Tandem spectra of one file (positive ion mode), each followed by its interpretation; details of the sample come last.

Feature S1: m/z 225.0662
strong (>30%): 179.060 [C12H7N2+ (CH2O2 lost)] 207.055 [C13H7N2O+ (H2O lost)]
medium (5-30%): 225.067 [C13H9N2O2+ precursor] 180.062 197.071 [C12H9N2O+ (CO lost)] 152.049 [C11H6N+ (C2H3NO2 lost)] 153.046
weak (<5%): 208.058 171.057 [C10H7N2O+ (C3H2O lost)]
ID: phenazine-1-carboxylic acid, O=C(O)c1cccc2nc3ccccc3nc12; C13H8N2O2, [M+H]+. No standard was run. Class: Diazanaphthalenes. Elutes at 3.4 min.
Possible structures for C13H8N2O2 [M+H]+ (probability): 95% phenazine-1-carboxylic acid, O=C(O)c1cccc2nc3ccccc3nc12 | 5% not listed

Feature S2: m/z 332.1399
strong (>30%): 245.105 288.150 [C16H19FN3O+ (CO2 lost)] 203.059 204.069
medium (5-30%): 332.136 231.065 289.154 246.106 314.129 [C17H17FN3O2+ (H2O lost)] 205.072 268.144 216.071 286.129 315.134
ID: Likely formula C17H18FN3O3 ([M+H]+, ion C17H19FN3O3+). Class: Quinolines and derivatives. Elutes at 2.4 min.

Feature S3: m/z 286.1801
strong (>30%): 286.177 [C18H24NO2+ precursor] 175.063 186.055 [C11H8NO2+]
medium (5-30%): 188.071 [C11H10NO2+ (C7H14 lost)] 146.061 [C9H8NO+] 202.083 159.068 200.066 147.072 174.058 162.053 [C9H8NO2+] 187.053 226.229 270.180
ID: Likely formula C18H23NO2 ([M+H]+, ion C18H24NO2+). Class: Quinolines and derivatives. Elutes at 7.7 min.
Possible structures for C18H23NO2 [M+H]+ (probability): 30% 1-hydroxy-2-(non-1-en-1-yl)quinolin-4-one, CCCCCCCC=Cc1cc(=O)c2ccccc2n1O | 12% CCCCCCCC=Cc1[nH]c2ccccc2c(=O)c1O (in silico) | 58% not listed

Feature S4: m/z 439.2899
strong (>30%): 229.156 [C11H21N2O3+] 183.147 [C10H19N2O+] 211.145 [C11H19N2O2+] 326.205 [C16H28N3O4+]
medium (5-30%): 86.101 70.068 195.108 [C5H15N4O4+] 327.219 213.155 184.148 230.158 83.038 328.212 325.220 [C16H29N4O3+]
ID: Likely formula C22H38N4O5 ([M+H]+, ion C22H39N4O5+). Class: Polypeptides. Elutes at 2.5 min.
Possible structures for C22H38N4O5 [M+H]+ (probability): 12% CC(C)CC(N)C(=O)N1CCCC1C(=O)N1CCCC1C(=O)NC(CC(C)C)C(=O)O | 7% CCC(C)C(NC(=O)C1CCCN1C(=O)C1CCCN1C(=O)C(N)CC(C)C)C(=O)O (in silico) | 4% CCC(C)C(N)C(=O)N1CCCC1C(=O)N1CCCC1C(=O)NC(C(=O)O)C(C)CC (in silico) | 77% not listed

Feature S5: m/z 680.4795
strong (>30%): 495.263 [C30H40O4P+] 439.207 [C26H32O4P+] 607.387 [C38H56O4P+ (C4H11N lost)] 551.322 [C34H48O4P+] 496.268 663.460 [C42H64O4P+ (NH3 lost)]
medium (5-30%): 608.398 552.329 [C33H47NO4P+] 383.146 664.471 440.209 609.397 384.133 [C21H23NO4P+] 553.330
ID: Composition C42H67NO4P+; not identified further. Class: Organic phosphoric acids and derivatives. Elutes at 7.3 min.

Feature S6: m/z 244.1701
strong (>30%): 244.169 [C16H22NO+ precursor] 159.068
medium (5-30%): 172.075 [C11H10NO+ (piece *CCc1cc(=O)c2ccccc2[nH]1)] 184.076
weak (<5%): 160.072 242.153 186.089 173.081 158.058 [C10H8NO+ (piece *Cc1cc(=O)c2ccccc2[nH]1)] 185.080
ID: HHQ, CCCCCCCc1cc(=O)c2ccccc2[nH]1; C16H21NO, [M+H]+. No standard was run. Class: Quinolines and derivatives. Elutes at 3.9 min.
Possible structures for C16H21NO [M+H]+ (probability): 98% HHQ, CCCCCCCc1cc(=O)c2ccccc2[nH]1 | 2% not listed

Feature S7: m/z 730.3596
strong (>30%): 244.166 [C11H22N3O3+]
medium (5-30%): 340.130 730.353 [C35H52N7O8S+ precursor] 488.284 217.129 [C8H17N4O3+] 226.151 [C6H20N5O4+] 245.166 167.077 130.088 [C6H12NO2+] 312.133 459.195 147.111 243.086 120.078
ID: Likely formula C35H51N7O8S ([M+H]+, ion C35H52N7O8S+). Class: Polypeptides. Elutes at 2.6 min.
Possible structures for C35H51N7O8S [M+H]+ (probability): 22% CSCCC(NC(=O)C1CCC(=O)N1)C(=O)N1CCCC1C(=O)NC(Cc1ccccc1)C(=O)N1CCCC1C(=O)NC(CCCCN)C(=O)O (in silico) | 78% not listed

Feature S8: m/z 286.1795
strong (>30%): 286.180 [C18H24NO2+ precursor] 186.054 [C11H8NO2+] 175.060
medium (5-30%): 188.071 [C11H10NO2+ (C7H14 lost)] 146.059 [C9H8NO+] 147.066 176.067 202.084
weak (<5%): 174.057 214.089 198.086 162.061 230.128 158.062 [C10H8NO+]
ID: Likely formula C18H23NO2 ([M+H]+, ion C18H24NO2+). Class: Quinolines and derivatives. Elutes at 5.8 min.
Possible structures for C18H23NO2 [M+H]+ (probability): 30% 1-hydroxy-2-(non-1-en-1-yl)quinolin-4-one, CCCCCCCC=Cc1cc(=O)c2ccccc2n1O | 12% CCCCCCCC=Cc1[nH]c2ccccc2c(=O)c1O (in silico) | 58% not listed

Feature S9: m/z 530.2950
strong (>30%): 229.155 [C11H21N2O3+]
medium (5-30%): 155.082 [C7H11N2O2+] 127.087 [C6H11N2O+] 383.225 286.176 [C13H24N3O4+] 284.142 217.135 [C13H17N2O+] 120.082 [C8H10N+] 230.157 183.147 245.128 [C14H17N2O2+]
weak (<5%): 302.142 [C17H20NO4+]
ID: Likely formula C27H39N5O6 ([M+H]+, ion C27H40N5O6+). Class: Polypeptides. Elutes at 2.8 min.
Possible structures for C27H39N5O6 [M+H]+ (probability): 38% CCC(C)C(NC(=O)C1CCCN1C(=O)CNC(=O)C1CCCN1C(=O)C(N)Cc1ccccc1)C(=O)O | 12% CC(C)CC(NC(=O)C1CCCN1C(=O)CNC(=O)C1CCCN1C(=O)C(N)Cc1ccccc1)C(=O)O (in silico) | 50% not listed

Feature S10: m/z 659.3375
strong (>30%): 344.182
medium (5-30%): 169.094 227.105 345.177 316.165 120.081 [C8H10N+] 326.178 141.101 229.112 [C5H17N4O6+] 413.214 298.148 659.341 [C32H47N6O9+ precursor] 230.123 [C8H16N5O3+] 542.255
ID: Likely formula C32H46N6O9 ([M+H]+, ion C32H47N6O9+). Class: Carboxylic acids and derivatives. Elutes at 2.7 min.
Possible structures for C32H46N6O9 [M+H]+ (probability): 23% CC(N)C(=O)N1CCCC1C(=O)NC(Cc1ccccc1)C(=O)N1CCCC1C(=O)NC(CCC(=O)O)C(=O)NC(C(=O)O)C(C)C (in silico) | 77% not listed

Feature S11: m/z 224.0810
strong (>30%): 179.060 [C12H7N2+ (CH3NO lost)]
medium (5-30%): 207.053 [C13H7N2O+ (NH3 lost)] 180.061 208.060 170.058 [C11H8NO+ (C2H2N2 lost)] 128.048 224.078
weak (<5%): 153.042 197.071 [C12H9N2O+ (HCN lost)]
ID: Likely formula C13H9N3O ([M+H]+, ion C13H10N3O+). Elutes at 3.1 min.
Possible structures for C13H9N3O [M+H]+ (probability): 45% phenazine-1-carboxamide, NC(=O)c1cccc2nc3ccccc3nc12 | 55% not listed

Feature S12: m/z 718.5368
strong (>30%): 577.518 [C37H69O4+] 575.501 576.510 [C33H71NO4P+] 578.522
medium (5-30%): 265.254 [C18H33O+] 239.235 [C16H31O+] 579.522 282.277 [C18H36NO+] 280.261 [C18H34NO+] 339.287 [C21H39O3+] 308.298 [C20H38NO+] 219.209 [C16H27+] 237.223 [C16H29O+] 135.121
ID: Likely formula C39H76NO8P ([M+H]+, ion C39H77NO8P+). Class: Glycerophospholipids. Elutes at 6.4 min.

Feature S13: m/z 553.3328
strong (>30%): 229.154 [C11H21N2O3+] 244.130
medium (5-30%): 183.148 325.189 [C15H25N4O4+] 212.099 167.082 [C8H11N2O2+] 326.185 [C14H24N5O4+] 211.145 [C11H19N2O2+] 553.329 [C26H45N6O7+ precursor] 309.151 [C9H21N6O6+] 440.247 [C20H34N5O6+] 184.111 [C13H14N+] 267.133 409.151
ID: Likely formula C26H44N6O7 ([M+H]+, ion C26H45N6O7+). Class: Peptidomimetics. Elutes at 2.4 min.

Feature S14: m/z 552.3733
strong (>30%): 229.154 [C11H21N2O3+] 211.143 [C11H19N2O2+]
medium (5-30%): 183.149 [C10H19N2O+] 324.228 230.153 [C15H20NO+] 552.371 [C28H50N5O6+ precursor] 184.147 388.004 422.286 439.296 304.869 70.062 328.146 342.236
ID: Likely formula C28H49N5O6 ([M+H]+, ion C28H50N5O6+). Elutes at 3.0 min.
Possible structures for C28H49N5O6 [M+H]+ (probability): 17% CC(C)CC(N)C(=O)N1CCCC1C(=O)NC(CC(C)C)C(=O)N1CCCC1C(=O)NC(CC(C)C)C(=O)O | 16% CCC(C)C(N)C(=O)N1CCCC1C(=O)NC(C(=O)N1CCCC1C(=O)NC(C(=O)O)C(C)CC)C(C)CC (in silico) | 67% not listed

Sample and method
Organism: Pseudomonas aeruginosa
Acquired on: microTOF LC
Strain: PA14
Genotype: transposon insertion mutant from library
Extract: ethyl acetate/methanol
Dataset: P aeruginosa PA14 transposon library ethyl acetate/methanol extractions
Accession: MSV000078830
